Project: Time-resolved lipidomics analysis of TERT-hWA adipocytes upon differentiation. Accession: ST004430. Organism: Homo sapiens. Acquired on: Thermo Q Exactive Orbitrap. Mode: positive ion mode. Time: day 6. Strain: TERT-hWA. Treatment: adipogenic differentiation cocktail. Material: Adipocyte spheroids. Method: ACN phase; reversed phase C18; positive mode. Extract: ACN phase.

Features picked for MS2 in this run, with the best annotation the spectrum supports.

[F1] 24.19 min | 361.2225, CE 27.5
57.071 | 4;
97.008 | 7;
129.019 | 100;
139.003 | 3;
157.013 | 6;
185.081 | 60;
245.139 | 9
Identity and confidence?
Tributyl citrate, C18H32O7, [M+H]+, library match (level 2). SMILES CCCCOC(=O)CC(O)(CC(=O)OCCCC)C(=O)OCCCC A positional isomer or stereoisomer could give the same spectrum. Class: Carboxylic acids and derivatives.
Peak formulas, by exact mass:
  57.071: C4H9+ (piece *CCCC)
  129.019: C5H5O4+
  157.013: C6H5O5+
  185.081: C9H13O4+

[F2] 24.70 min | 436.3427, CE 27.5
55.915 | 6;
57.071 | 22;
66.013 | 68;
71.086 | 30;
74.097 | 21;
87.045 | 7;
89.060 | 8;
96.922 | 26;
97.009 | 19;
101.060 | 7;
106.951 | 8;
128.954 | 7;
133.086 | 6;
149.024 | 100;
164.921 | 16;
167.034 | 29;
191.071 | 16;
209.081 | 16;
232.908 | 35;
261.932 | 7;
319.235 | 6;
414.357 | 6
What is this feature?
The ion is C26H46NO4+. Class: Benzene and substituted derivatives. (p = 0.95).
Peak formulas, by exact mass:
  57.071: C4H9+
  71.086: C5H11+
  87.045: C4H7O2+
  101.060: C5H9O2+
  149.024: C8H5O3+
  167.034: C8H7O4+
  191.071: C11H11O3+
  209.081: C11H13O4+

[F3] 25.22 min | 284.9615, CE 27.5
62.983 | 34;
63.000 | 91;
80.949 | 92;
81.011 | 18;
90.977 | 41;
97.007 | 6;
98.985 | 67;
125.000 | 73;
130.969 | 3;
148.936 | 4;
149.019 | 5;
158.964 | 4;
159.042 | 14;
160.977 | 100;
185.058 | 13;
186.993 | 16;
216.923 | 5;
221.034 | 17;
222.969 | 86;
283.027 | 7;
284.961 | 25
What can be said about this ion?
Tris(2-chloroethyl) phosphate, O=P(OCCCl)(OCCCl)OCCCl; C6H12Cl3O4P, [M+H]+. No standard was run. Class: Organic phosphoric acids and derivatives. (p = 0.99).
Chance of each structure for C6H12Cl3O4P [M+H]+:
  99% Tris(2-chloroethyl) phosphate, O=P(OCCCl)(OCCCl)OCCCl
  1% not listed
